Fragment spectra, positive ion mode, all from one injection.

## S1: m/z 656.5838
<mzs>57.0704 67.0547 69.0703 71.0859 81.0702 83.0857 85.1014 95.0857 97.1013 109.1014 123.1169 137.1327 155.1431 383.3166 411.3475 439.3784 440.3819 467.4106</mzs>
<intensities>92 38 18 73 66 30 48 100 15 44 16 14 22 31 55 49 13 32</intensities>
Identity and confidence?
triacylglycerol; TG 36:0; C39H74O6; [M+NH4]+. RT = 7.3 min.
Peak formulas, by exact mass: m/z 467.4106 C29H55O4+ (C10H23NO2 lost) | m/z 439.3784 C27H51O4+ | m/z 411.3475 C25H47O4+ | m/z 383.3166 C23H43O4+ | m/z 155.1431 C10H19O+ | m/z 137.1327 C10H17+ | m/z 123.1169 C9H15+ | m/z 109.1014 C8H13+ | m/z 97.1013 C7H13+ | m/z 95.0857 C7H11+ | m/z 85.1014 C6H13+ | m/z 83.0857 C6H11+ | m/z 81.0702 C6H9+ | m/z 71.0859 C5H11+ | m/z 69.0703 C5H9+ | m/z 67.0547 C5H7+ | m/z 57.0704 C4H9+

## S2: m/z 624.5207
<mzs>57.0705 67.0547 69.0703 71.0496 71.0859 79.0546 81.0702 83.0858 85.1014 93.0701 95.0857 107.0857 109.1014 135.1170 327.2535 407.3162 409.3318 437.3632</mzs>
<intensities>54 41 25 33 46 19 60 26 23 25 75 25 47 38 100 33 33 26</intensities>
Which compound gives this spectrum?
[M+NH4]+ of TG 34:2, C37H66O6 (rule-based lipid annotation). RT = 6.8 min.
Peak formulas, by exact mass: m/z 437.3632 C27H49O4+ (C10H21NO2 lost) | m/z 409.3318 C25H45O4+ | m/z 407.3162 C25H43O4+ | m/z 327.2535 C19H35O4+ | m/z 135.1170 C10H15+ | m/z 109.1014 C8H13+ | m/z 107.0857 C8H11+ | m/z 95.0857 C7H11+ | m/z 93.0701 C7H9+ | m/z 85.1014 C6H13+ | m/z 83.0858 C6H11+ | m/z 81.0702 C6H9+ | m/z 79.0546 C6H7+ | m/z 71.0859 C5H11+ | m/z 71.0496 C4H7O+ | m/z 69.0703 C5H9+ | m/z 67.0547 C5H7+ | m/z 57.0705 C4H9+

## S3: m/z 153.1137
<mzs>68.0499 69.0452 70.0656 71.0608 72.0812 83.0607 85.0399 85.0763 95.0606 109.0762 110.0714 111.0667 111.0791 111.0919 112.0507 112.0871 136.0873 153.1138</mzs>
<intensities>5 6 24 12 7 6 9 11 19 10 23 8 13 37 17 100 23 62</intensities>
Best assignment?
The ion is C7H13N4+. RT = 7.1 min.
Peak formulas, by exact mass: m/z 153.1138 precursor | m/z 136.0873 C7H10N3+ (NH3 lost) | m/z 112.0871 C5H10N3+ (C2H3N lost) | m/z 111.0919 C6H11N2+ (CH2N2 lost) | m/z 111.0667 C4H7N4+ (C3H6 lost) | m/z 110.0714 C5H8N3+ (C2H5N lost) | m/z 109.0762 C6H9N2+ (CH4N2 lost) | m/z 95.0606 C5H7N2+ (C2H6N2 lost) | m/z 85.0763 C4H9N2+ (C3H4N2 lost) | m/z 83.0607 C4H7N2+ (C3H6N2 lost) | m/z 72.0812 C4H10N+ (C3H3N3 lost) | m/z 71.0608 C3H7N2+ (C4H6N2 lost) | m/z 70.0656 C4H8N+ (C3H5N3 lost) | m/z 69.0452 C3H5N2+ (C4H8N2 lost) | m/z 68.0499 C4H6N+ (C3H7N3 lost)

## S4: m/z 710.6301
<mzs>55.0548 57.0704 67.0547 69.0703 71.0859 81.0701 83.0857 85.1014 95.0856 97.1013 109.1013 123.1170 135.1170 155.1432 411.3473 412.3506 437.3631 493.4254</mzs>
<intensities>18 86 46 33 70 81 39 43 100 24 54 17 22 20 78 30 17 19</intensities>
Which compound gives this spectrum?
Lipid: TG 40:1 (C43H80O6, [M+NH4]+). RT = 7.2 min.
Peak formulas, by exact mass: m/z 493.4254 C31H57O4+ | m/z 437.3631 C27H49O4+ | m/z 411.3473 C25H47O4+ | m/z 155.1432 C10H19O+ | m/z 135.1170 C10H15+ | m/z 123.1170 C9H15+ | m/z 109.1013 C8H13+ | m/z 97.1013 C7H13+ | m/z 95.0856 C7H11+ | m/z 85.1014 C6H13+ | m/z 83.0857 C6H11+ | m/z 81.0701 C6H9+ | m/z 71.0859 C5H11+ | m/z 69.0703 C5H9+ | m/z 67.0547 C5H7+ | m/z 57.0704 C4H9+ | m/z 55.0548 C4H7+

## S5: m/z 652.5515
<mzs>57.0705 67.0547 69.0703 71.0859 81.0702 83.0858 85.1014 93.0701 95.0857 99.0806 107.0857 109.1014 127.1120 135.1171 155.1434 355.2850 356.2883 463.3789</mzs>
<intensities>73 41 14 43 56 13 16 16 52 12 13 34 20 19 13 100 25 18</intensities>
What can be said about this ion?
[M+NH4]+ of TG 36:2, C39H70O6 (rule-based lipid annotation). RT = 6.9 min.
Peak formulas, by exact mass: m/z 463.3789 C29H51O4+ (C10H23NO2 lost) | m/z 355.2850 C21H39O4+ | m/z 155.1434 C10H19O+ | m/z 135.1171 C10H15+ | m/z 127.1120 C8H15O+ | m/z 109.1014 C8H13+ | m/z 107.0857 C8H11+ | m/z 99.0806 C6H11O+ | m/z 95.0857 C7H11+ | m/z 93.0701 C7H9+ | m/z 85.1014 C6H13+ | m/z 83.0858 C6H11+ | m/z 81.0702 C6H9+ | m/z 71.0859 C5H11+ | m/z 69.0703 C5H9+ | m/z 67.0547 C5H7+ | m/z 57.0705 C4H9+

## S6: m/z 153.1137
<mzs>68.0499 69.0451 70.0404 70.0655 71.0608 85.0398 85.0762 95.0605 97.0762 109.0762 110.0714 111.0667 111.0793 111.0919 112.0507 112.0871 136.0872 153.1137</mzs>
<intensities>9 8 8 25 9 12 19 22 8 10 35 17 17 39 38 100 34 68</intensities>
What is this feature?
The ion is C7H13N4+. RT = 7.3 min.
Peak formulas, by exact mass: m/z 153.1137 precursor | m/z 136.0872 C7H10N3+ (NH3 lost) | m/z 112.0871 C5H10N3+ (C2H3N lost) | m/z 111.0919 C6H11N2+ (CH2N2 lost) | m/z 111.0667 C4H7N4+ (C3H6 lost) | m/z 110.0714 C5H8N3+ (C2H5N lost) | m/z 109.0762 C6H9N2+ (CH4N2 lost) | m/z 97.0762 C5H9N2+ (C2H4N2 lost) | m/z 95.0605 C5H7N2+ (C2H6N2 lost) | m/z 85.0762 C4H9N2+ (C3H4N2 lost) | m/z 71.0608 C3H7N2+ (C4H6N2 lost) | m/z 70.0655 C4H8N+ (C3H5N3 lost) | m/z 69.0451 C3H5N2+ (C4H8N2 lost) | m/z 68.0499 C4H6N+ (C3H7N3 lost)

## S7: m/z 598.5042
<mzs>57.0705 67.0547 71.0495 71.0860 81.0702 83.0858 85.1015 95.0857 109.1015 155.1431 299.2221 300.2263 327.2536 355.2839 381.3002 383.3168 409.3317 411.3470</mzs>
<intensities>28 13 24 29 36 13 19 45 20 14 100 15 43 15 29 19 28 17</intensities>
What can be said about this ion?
[M+NH4]+ of TG 32:1, C35H64O6 (rule-based lipid annotation). RT = 6.8 min.
Peak formulas, by exact mass: m/z 411.3470 C25H47O4+ (C10H21NO2 lost) | m/z 409.3317 C25H45O4+ (C10H23NO2 lost) | m/z 383.3168 C23H43O4+ | m/z 381.3002 C23H41O4+ | m/z 355.2839 C21H39O4+ | m/z 327.2536 C19H35O4+ | m/z 299.2221 C17H31O4+ | m/z 155.1431 C10H19O+ | m/z 109.1015 C8H13+ | m/z 95.0857 C7H11+ | m/z 85.1015 C6H13+ | m/z 83.0858 C6H11+ | m/z 81.0702 C6H9+ | m/z 71.0860 C5H11+ | m/z 71.0495 C4H7O+ | m/z 67.0547 C5H7+ | m/z 57.0705 C4H9+

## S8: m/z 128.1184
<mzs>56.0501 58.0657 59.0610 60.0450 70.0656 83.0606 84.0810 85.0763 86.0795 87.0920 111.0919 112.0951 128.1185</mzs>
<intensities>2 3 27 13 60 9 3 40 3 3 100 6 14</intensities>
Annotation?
The ion is C6H14N3+. RT = 7.1 min.
Peak formulas, by exact mass: m/z 128.1185 precursor | m/z 111.0919 C6H11N2+ (NH3 lost) | m/z 85.0763 C4H9N2+ (C2H5N lost) | m/z 83.0606 C4H7N2+ (C2H7N lost) | m/z 70.0656 C4H8N+ (C2H6N2 lost) | m/z 59.0610 C2H7N2+ (C4H7N lost)
Chance of each structure for C6H13N3 [M+H]+: 2-(2-methyl-4,5-dihydroimidazol-1-yl)ethanamine, CC1=NCCN1CCN (10%) | not listed (90%)

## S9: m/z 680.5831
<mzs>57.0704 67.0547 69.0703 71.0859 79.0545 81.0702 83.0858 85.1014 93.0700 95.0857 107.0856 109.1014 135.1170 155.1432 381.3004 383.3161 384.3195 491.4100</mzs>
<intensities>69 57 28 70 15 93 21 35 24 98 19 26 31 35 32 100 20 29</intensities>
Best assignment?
triacylglycerol; TG 38:2; C41H74O6; [M+NH4]+. RT = 6.7 min.
Peak formulas, by exact mass: m/z 491.4100 C31H55O4+ (C10H23NO2 lost) | m/z 383.3161 C23H43O4+ | m/z 381.3004 C23H41O4+ | m/z 155.1432 C10H19O+ | m/z 135.1170 C10H15+ | m/z 109.1014 C8H13+ | m/z 107.0856 C8H11+ | m/z 95.0857 C7H11+ | m/z 93.0700 C7H9+ | m/z 85.1014 C6H13+ | m/z 83.0858 C6H11+ | m/z 81.0702 C6H9+ | m/z 79.0545 C6H7+ | m/z 71.0859 C5H11+ | m/z 69.0703 C5H9+ | m/z 67.0547 C5H7+ | m/z 57.0704 C4H9+

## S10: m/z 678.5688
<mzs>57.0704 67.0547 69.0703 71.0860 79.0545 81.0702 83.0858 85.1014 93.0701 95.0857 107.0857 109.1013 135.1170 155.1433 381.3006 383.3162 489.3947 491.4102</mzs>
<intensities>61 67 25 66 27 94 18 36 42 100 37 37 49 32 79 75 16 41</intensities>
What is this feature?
Level 3: TG 38:3 | C41H72O6 | [M+NH4]+. RT = 7.0 min.
Peak formulas, by exact mass: m/z 491.4102 C31H55O4+ (C10H21NO2 lost) | m/z 489.3947 C31H53O4+ (C10H23NO2 lost) | m/z 383.3162 C23H43O4+ | m/z 381.3006 C23H41O4+ | m/z 155.1433 C10H19O+ | m/z 135.1170 C10H15+ | m/z 109.1013 C8H13+ | m/z 107.0857 C8H11+ | m/z 95.0857 C7H11+ | m/z 93.0701 C7H9+ | m/z 85.1014 C6H13+ | m/z 83.0858 C6H11+ | m/z 81.0702 C6H9+ | m/z 79.0545 C6H7+ | m/z 71.0860 C5H11+ | m/z 69.0703 C5H9+ | m/z 67.0547 C5H7+ | m/z 57.0704 C4H9+

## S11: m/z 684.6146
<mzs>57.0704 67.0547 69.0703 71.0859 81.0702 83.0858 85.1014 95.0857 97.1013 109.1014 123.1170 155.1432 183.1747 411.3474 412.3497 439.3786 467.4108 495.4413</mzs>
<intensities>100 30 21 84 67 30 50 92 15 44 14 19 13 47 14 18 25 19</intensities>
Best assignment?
Level 3: TG 38:0 | C41H78O6 | [M+NH4]+. RT = 6.8 min.
Peak formulas, by exact mass: m/z 495.4413 C31H59O4+ (C10H23NO2 lost) | m/z 467.4108 C29H55O4+ | m/z 439.3786 C27H51O4+ | m/z 411.3474 C25H47O4+ | m/z 183.1747 C12H23O+ | m/z 155.1432 C10H19O+ | m/z 123.1170 C9H15+ | m/z 109.1014 C8H13+ | m/z 97.1013 C7H13+ | m/z 95.0857 C7H11+ | m/z 85.1014 C6H13+ | m/z 83.0858 C6H11+ | m/z 81.0702 C6H9+ | m/z 71.0859 C5H11+ | m/z 69.0703 C5H9+ | m/z 67.0547 C5H7+ | m/z 57.0704 C4H9+

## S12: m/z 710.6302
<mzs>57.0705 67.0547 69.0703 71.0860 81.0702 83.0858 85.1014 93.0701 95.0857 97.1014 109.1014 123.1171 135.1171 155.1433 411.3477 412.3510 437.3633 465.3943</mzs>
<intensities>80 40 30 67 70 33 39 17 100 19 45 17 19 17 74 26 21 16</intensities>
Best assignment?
C43H84NO6+; most likely C43H80O6 as [M+NH4]+. No structure assigned. Likely class: Glycerolipids. RT = 6.9 min.
Peak formulas, by exact mass: m/z 465.3943 C29H53O4+ | m/z 437.3633 C27H49O4+ | m/z 411.3477 C25H47O4+ | m/z 155.1433 C10H19O+ | m/z 135.1171 C10H15+ | m/z 123.1171 C9H15+ | m/z 109.1014 C8H13+ | m/z 97.1014 C7H13+ | m/z 95.0857 C7H11+ | m/z 93.0701 C7H9+ | m/z 85.1014 C6H13+ | m/z 83.0858 C6H11+ | m/z 81.0702 C6H9+ | m/z 71.0860 C5H11+ | m/z 69.0703 C5H9+ | m/z 67.0547 C5H7+ | m/z 57.0705 C4H9+

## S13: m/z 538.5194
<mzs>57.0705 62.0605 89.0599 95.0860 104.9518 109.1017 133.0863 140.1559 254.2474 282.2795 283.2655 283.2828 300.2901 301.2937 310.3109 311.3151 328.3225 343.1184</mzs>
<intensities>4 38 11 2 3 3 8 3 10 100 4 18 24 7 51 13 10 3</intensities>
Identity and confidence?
C34H68NO3+; most likely C34H67NO3 as [M+H]+. No structure assigned. Likely class: Fatty Acyls. RT = 7.0 min.
Peak formulas, by exact mass: m/z 328.3225 C20H42NO2+ | m/z 310.3109 C20H40NO+ | m/z 300.2901 C18H38NO2+ | m/z 282.2795 C18H36NO+ | m/z 254.2474 C16H32NO+ | m/z 62.0605 C2H8NO+
Chance of each structure for C34H67NO3 [M+H]+: 2-(hexadecanoylamino)ethyl hexadecanoate, CCCCCCCCCCCCCCCC(=O)NCCOC(=O)CCCCCCCCCCCCCCC (25%) | N-hexadecanoyl-N-(2-hydroxyethyl)hexadecanamide, CCCCCCCCCCCCCCCC(=O)N(CCO)C(=O)CCCCCCCCCCCCCCC (6%) | not listed (69%)

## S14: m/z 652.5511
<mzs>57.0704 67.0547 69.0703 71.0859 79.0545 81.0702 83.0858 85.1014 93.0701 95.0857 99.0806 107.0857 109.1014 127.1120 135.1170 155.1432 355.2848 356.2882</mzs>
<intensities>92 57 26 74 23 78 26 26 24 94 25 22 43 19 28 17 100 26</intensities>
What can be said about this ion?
C39H74NO6+; most likely C39H70O6 as [M+NH4]+. No structure assigned. Likely class: Glycerolipids. RT = 7.3 min.
Peak formulas, by exact mass: m/z 355.2848 C21H39O4+ | m/z 155.1432 C10H19O+ | m/z 135.1170 C10H15+ | m/z 127.1120 C8H15O+ | m/z 109.1014 C8H13+ | m/z 107.0857 C8H11+ | m/z 99.0806 C6H11O+ | m/z 95.0857 C7H11+ | m/z 93.0701 C7H9+ | m/z 85.1014 C6H13+ | m/z 83.0858 C6H11+ | m/z 81.0702 C6H9+ | m/z 79.0545 C6H7+ | m/z 71.0859 C5H11+ | m/z 69.0703 C5H9+ | m/z 67.0547 C5H7+ | m/z 57.0704 C4H9+

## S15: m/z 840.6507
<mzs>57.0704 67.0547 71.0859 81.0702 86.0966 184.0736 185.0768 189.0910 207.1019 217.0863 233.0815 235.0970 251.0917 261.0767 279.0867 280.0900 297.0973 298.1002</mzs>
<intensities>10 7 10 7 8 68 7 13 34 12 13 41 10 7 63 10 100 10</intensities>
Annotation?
PC 40:3, C48H90NO8P, [M+H]+; phosphatidylcholine by its class-specific fragments. RT = 6.7 min.
Peak formulas, by exact mass: m/z 261.0767 C14H13O5+ | m/z 251.0917 C13H15O5+ | m/z 235.0970 C13H15O4+ | m/z 233.0815 C13H13O4+ | m/z 217.0863 C13H13O3+ | m/z 207.1019 C12H15O3+ | m/z 189.0910 C12H13O2+ | m/z 184.0736 C5H15NO4P+ | m/z 86.0966 C5H12N+ | m/z 81.0702 C6H9+ | m/z 71.0859 C5H11+ | m/z 67.0547 C5H7+ | m/z 57.0704 C4H9+

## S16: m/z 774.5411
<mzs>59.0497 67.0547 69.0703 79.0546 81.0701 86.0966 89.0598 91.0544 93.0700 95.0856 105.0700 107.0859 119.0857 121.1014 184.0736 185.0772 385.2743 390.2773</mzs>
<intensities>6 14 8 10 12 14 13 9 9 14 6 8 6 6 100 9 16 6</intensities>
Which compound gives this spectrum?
The ion is C45H77NO7P+. Likely class: Glycerophospholipids. RT = 6.7 min.
Peak formulas, by exact mass: m/z 390.2773 C20H41NO4P+ | m/z 385.2743 C25H37O3+ | m/z 184.0736 C5H15NO4P+ | m/z 121.1014 C9H13+ | m/z 119.0857 C9H11+ | m/z 107.0859 C8H11+ | m/z 105.0700 C8H9+ | m/z 95.0856 C7H11+ | m/z 93.0700 C7H9+ | m/z 91.0544 C7H7+ | m/z 86.0966 C5H12N+ | m/z 81.0701 C6H9+ | m/z 79.0546 C6H7+ | m/z 69.0703 C5H9+ | m/z 67.0547 C5H7+ | m/z 59.0497 C3H7O+

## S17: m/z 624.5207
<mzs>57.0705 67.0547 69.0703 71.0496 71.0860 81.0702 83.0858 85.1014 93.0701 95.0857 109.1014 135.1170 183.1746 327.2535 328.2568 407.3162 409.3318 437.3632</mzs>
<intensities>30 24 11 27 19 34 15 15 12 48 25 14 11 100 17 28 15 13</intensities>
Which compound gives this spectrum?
Lipid: TG 34:2 (C37H66O6, [M+NH4]+). Only the total of carbons and double bonds is known. RT = 7.1 min.
Peak formulas, by exact mass: m/z 437.3632 C27H49O4+ (C10H21NO2 lost) | m/z 409.3318 C25H45O4+ | m/z 407.3162 C25H43O4+ | m/z 327.2535 C19H35O4+ | m/z 183.1746 C12H23O+ | m/z 135.1170 C10H15+ | m/z 109.1014 C8H13+ | m/z 95.0857 C7H11+ | m/z 93.0701 C7H9+ | m/z 85.1014 C6H13+ | m/z 83.0858 C6H11+ | m/z 81.0702 C6H9+ | m/z 71.0860 C5H11+ | m/z 71.0496 C4H7O+ | m/z 69.0703 C5H9+ | m/z 67.0547 C5H7+ | m/z 57.0705 C4H9+

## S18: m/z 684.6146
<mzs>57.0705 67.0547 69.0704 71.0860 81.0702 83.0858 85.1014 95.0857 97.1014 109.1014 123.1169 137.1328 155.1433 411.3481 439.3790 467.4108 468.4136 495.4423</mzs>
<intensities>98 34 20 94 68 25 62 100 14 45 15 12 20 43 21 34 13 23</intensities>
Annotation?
Lipid: TG 38:0 (C41H78O6, [M+NH4]+). RT = 7.1 min.
Peak formulas, by exact mass: m/z 495.4423 C31H59O4+ (C10H23NO2 lost) | m/z 467.4108 C29H55O4+ | m/z 439.3790 C27H51O4+ | m/z 411.3481 C25H47O4+ | m/z 155.1433 C10H19O+ | m/z 137.1328 C10H17+ | m/z 123.1169 C9H15+ | m/z 109.1014 C8H13+ | m/z 97.1014 C7H13+ | m/z 95.0857 C7H11+ | m/z 85.1014 C6H13+ | m/z 83.0858 C6H11+ | m/z 81.0702 C6H9+ | m/z 71.0860 C5H11+ | m/z 69.0704 C5H9+ | m/z 67.0547 C5H7+ | m/z 57.0705 C4H9+

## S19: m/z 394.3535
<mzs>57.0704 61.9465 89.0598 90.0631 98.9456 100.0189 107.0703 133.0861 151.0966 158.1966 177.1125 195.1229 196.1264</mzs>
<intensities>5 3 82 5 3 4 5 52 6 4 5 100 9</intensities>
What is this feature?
C21H48NO5+; most likely C21H44O5 as [M+NH4]+. No structure assigned. Likely class: Organooxygen compounds. RT = 7.2 min.
Peak formulas, by exact mass: m/z 195.1229 C8H19O5+ (C13H29N lost) | m/z 151.0966 C6H15O4+ | m/z 107.0703 C4H11O3+ | m/z 57.0704 C4H9+
Chance of each structure for C21H44O5 [M+NH4]+: 2-[2-[2-(2-tridecoxyethoxy)ethoxy]ethoxy]ethanol, CCCCCCCCCCCCCOCCOCCOCCOCCO (13%) | 2-[2-[2-(2-tridecan-7-yloxyethoxy)ethoxy]ethoxy]ethanol, CCCCCCC(CCCCCC)OCCOCCOCCOCCO (6%) | CCCCCCCCCCCC(C)OCCOCCOCCOCCO (in silico) (4%) | not listed (77%)

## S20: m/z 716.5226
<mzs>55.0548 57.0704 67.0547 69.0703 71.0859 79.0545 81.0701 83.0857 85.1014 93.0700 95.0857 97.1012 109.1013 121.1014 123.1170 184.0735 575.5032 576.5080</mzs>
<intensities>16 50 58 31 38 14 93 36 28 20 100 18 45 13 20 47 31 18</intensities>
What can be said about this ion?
The ion is C39H75NO8P+. Likely class: Glycerophospholipids. RT = 7.2 min.
Peak formulas, by exact mass: m/z 575.5032 C37H67O4+ (C2H8NO4P lost) | m/z 184.0735 C5H15NO4P+ | m/z 123.1170 C9H15+ | m/z 121.1014 C9H13+ | m/z 109.1013 C8H13+ | m/z 97.1012 C7H13+ | m/z 95.0857 C7H11+ | m/z 93.0700 C7H9+ | m/z 85.1014 C6H13+ | m/z 83.0857 C6H11+ | m/z 81.0701 C6H9+ | m/z 79.0545 C6H7+ | m/z 71.0859 C5H11+ | m/z 69.0703 C5H9+ | m/z 67.0547 C5H7+ | m/z 57.0704 C4H9+ | m/z 55.0548 C4H7+

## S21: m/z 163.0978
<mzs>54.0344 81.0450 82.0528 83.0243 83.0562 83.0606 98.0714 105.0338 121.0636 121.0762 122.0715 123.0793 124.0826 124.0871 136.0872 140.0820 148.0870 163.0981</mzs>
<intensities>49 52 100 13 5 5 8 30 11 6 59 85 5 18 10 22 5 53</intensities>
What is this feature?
The ion is C8H11N4+. RT = 7.1 min.
Peak formulas, by exact mass: m/z 163.0981 precursor | m/z 136.0872 C7H10N3+ (HCN lost) | m/z 124.0871 C6H10N3+ (C2HN lost) | m/z 123.0793 C6H9N3+• | m/z 122.0715 C6H8N3+ (C2H3N lost) | m/z 121.0762 C7H9N2+ (CH2N2 lost) | m/z 121.0636 C6H7N3+• | m/z 98.0714 C4H8N3+ (C4H3N lost) | m/z 83.0606 C4H7N2+ (C4H4N2 lost) | m/z 81.0450 C4H5N2+ (C4H6N2 lost) | m/z 54.0344 C3H4N+ (C5H7N3 lost)

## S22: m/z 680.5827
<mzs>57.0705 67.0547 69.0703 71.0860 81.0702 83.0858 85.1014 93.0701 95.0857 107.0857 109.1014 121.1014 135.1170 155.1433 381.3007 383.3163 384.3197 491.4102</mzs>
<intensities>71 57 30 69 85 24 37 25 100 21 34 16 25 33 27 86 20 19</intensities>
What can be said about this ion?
Level 3: TG 38:2 | C41H74O6 | [M+NH4]+. Only the total of carbons and double bonds is known. RT = 7.1 min.
Peak formulas, by exact mass: m/z 491.4102 C31H55O4+ (C10H23NO2 lost) | m/z 383.3163 C23H43O4+ | m/z 381.3007 C23H41O4+ | m/z 155.1433 C10H19O+ | m/z 135.1170 C10H15+ | m/z 121.1014 C9H13+ | m/z 109.1014 C8H13+ | m/z 107.0857 C8H11+ | m/z 95.0857 C7H11+ | m/z 93.0701 C7H9+ | m/z 85.1014 C6H13+ | m/z 83.0858 C6H11+ | m/z 81.0702 C6H9+ | m/z 71.0860 C5H11+ | m/z 69.0703 C5H9+ | m/z 67.0547 C5H7+ | m/z 57.0705 C4H9+

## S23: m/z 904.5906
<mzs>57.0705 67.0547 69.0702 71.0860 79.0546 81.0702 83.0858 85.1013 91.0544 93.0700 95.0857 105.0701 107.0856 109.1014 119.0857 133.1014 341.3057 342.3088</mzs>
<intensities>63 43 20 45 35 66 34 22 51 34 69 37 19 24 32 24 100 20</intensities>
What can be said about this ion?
Lipid PI 38:4 (C47H83O13P, [M+NH4]+); chains and positions are not fixed. RT = 6.8 min.
Peak formulas, by exact mass: m/z 341.3057 C21H41O3+ | m/z 133.1014 C10H13+ | m/z 119.0857 C9H11+ | m/z 109.1014 C8H13+ | m/z 107.0856 C8H11+ | m/z 105.0701 C8H9+ | m/z 95.0857 C7H11+ | m/z 93.0700 C7H9+ | m/z 91.0544 C7H7+ | m/z 85.1013 C6H13+ | m/z 83.0858 C6H11+ | m/z 81.0702 C6H9+ | m/z 79.0546 C6H7+ | m/z 71.0860 C5H11+ | m/z 69.0702 C5H9+ | m/z 67.0547 C5H7+ | m/z 57.0705 C4H9+

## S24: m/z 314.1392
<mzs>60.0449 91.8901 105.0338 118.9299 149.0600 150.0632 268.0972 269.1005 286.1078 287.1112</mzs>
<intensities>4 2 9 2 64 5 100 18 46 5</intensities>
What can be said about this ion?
The ion is C18H20NO4+. Likely class: Coumarins and derivatives. RT = 7.0 min.
Peak formulas, by exact mass: m/z 286.1078 C16H16NO4+ (C2H4 lost) | m/z 268.0972 C16H14NO3+ (C2H6O lost) | m/z 149.0600 C9H9O2+ (C9H11NO2 lost) | m/z 105.0338 C7H5O+ | m/z 60.0449 C2H6NO+

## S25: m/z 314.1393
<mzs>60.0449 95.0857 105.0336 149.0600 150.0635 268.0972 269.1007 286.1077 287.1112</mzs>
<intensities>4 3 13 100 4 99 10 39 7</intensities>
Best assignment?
The ion is C18H20NO4+. Likely class: Coumarins and derivatives. RT = 6.8 min.
Peak formulas, by exact mass: m/z 286.1077 C16H16NO4+ (C2H4 lost) | m/z 268.0972 C16H14NO3+ (C2H6O lost) | m/z 149.0600 C9H9O2+ (C9H11NO2 lost) | m/z 105.0336 C7H5O+ | m/z 60.0449 C2H6NO+

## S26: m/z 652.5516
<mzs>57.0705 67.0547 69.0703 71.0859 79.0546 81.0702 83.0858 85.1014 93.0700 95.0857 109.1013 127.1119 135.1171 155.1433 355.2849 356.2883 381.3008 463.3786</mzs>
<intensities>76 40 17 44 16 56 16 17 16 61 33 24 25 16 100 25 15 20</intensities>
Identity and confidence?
triacylglycerol; TG 36:2; C39H70O6; [M+NH4]+. Sum composition; the individual chains are not resolved. RT = 6.7 min.
Peak formulas, by exact mass: m/z 463.3786 C29H51O4+ (C10H23NO2 lost) | m/z 381.3008 C23H41O4+ | m/z 355.2849 C21H39O4+ | m/z 155.1433 C10H19O+ | m/z 135.1171 C10H15+ | m/z 127.1119 C8H15O+ | m/z 109.1013 C8H13+ | m/z 95.0857 C7H11+ | m/z 93.0700 C7H9+ | m/z 85.1014 C6H13+ | m/z 83.0858 C6H11+ | m/z 81.0702 C6H9+ | m/z 79.0546 C6H7+ | m/z 71.0859 C5H11+ | m/z 69.0703 C5H9+ | m/z 67.0547 C5H7+ | m/z 57.0705 C4H9+

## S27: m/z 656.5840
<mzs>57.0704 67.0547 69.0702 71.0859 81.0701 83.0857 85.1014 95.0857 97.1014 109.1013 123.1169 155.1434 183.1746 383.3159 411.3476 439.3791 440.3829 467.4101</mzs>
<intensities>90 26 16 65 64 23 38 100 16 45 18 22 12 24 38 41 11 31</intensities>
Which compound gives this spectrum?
[M+NH4]+ of TG 36:0, C39H74O6 (rule-based lipid annotation). RT = 7.1 min.
Peak formulas, by exact mass: m/z 467.4101 C29H55O4+ (C10H23NO2 lost) | m/z 439.3791 C27H51O4+ | m/z 411.3476 C25H47O4+ | m/z 383.3159 C23H43O4+ | m/z 183.1746 C12H23O+ | m/z 155.1434 C10H19O+ | m/z 123.1169 C9H15+ | m/z 109.1013 C8H13+ | m/z 97.1014 C7H13+ | m/z 95.0857 C7H11+ | m/z 85.1014 C6H13+ | m/z 83.0857 C6H11+ | m/z 81.0701 C6H9+ | m/z 71.0859 C5H11+ | m/z 69.0702 C5H9+ | m/z 67.0547 C5H7+ | m/z 57.0704 C4H9+

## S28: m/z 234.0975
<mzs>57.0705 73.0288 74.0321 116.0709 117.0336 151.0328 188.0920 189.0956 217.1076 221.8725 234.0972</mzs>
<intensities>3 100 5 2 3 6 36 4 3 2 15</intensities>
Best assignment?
The ion is C9H16NO6+. Likely class: Carboxylic acids and derivatives. RT = 6.8 min.
Peak formulas, by exact mass: m/z 234.0972 precursor | m/z 188.0920 C8H14NO4+ (CH2O2 lost) | m/z 73.0288 C3H5O2+ (C6H11NO4 lost)
Chance of each structure for C9H15NO6 [M+H]+: 2-[bis(2-formyloxyethyl)amino]ethyl formate, O=COCCN(CCOC=O)CCOC=O (42%) | 3-[bis(2-formyloxyethyl)amino]propanoic acid, O=COCCN(CCOC=O)CCC(=O)O (5%) | 3-[bis(2-carboxyethyl)amino]propanoic acid, O=C(O)CCN(CCC(=O)O)CCC(=O)O (4%) | not listed (49%)

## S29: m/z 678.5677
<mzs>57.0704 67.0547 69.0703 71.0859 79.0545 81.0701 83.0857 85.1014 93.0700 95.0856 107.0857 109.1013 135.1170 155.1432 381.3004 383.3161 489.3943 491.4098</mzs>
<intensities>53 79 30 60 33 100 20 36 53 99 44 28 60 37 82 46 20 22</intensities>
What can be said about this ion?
[M+NH4]+ of TG 38:3, C41H72O6 (rule-based lipid annotation). RT = 7.2 min.
Peak formulas, by exact mass: m/z 491.4098 C31H55O4+ (C10H21NO2 lost) | m/z 489.3943 C31H53O4+ (C10H23NO2 lost) | m/z 383.3161 C23H43O4+ | m/z 381.3004 C23H41O4+ | m/z 155.1432 C10H19O+ | m/z 135.1170 C10H15+ | m/z 109.1013 C8H13+ | m/z 107.0857 C8H11+ | m/z 95.0856 C7H11+ | m/z 93.0700 C7H9+ | m/z 85.1014 C6H13+ | m/z 83.0857 C6H11+ | m/z 81.0701 C6H9+ | m/z 79.0545 C6H7+ | m/z 71.0859 C5H11+ | m/z 69.0703 C5H9+ | m/z 67.0547 C5H7+ | m/z 57.0704 C4H9+

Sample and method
Instrument: Q Exactive
Preparation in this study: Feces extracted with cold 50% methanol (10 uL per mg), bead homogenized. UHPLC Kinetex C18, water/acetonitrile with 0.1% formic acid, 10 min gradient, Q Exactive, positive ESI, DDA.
Method: C18 positive mode DDA Q Exactive
Run type: pooled QC
Data set: Maternal Infant Mouse Antibiotics
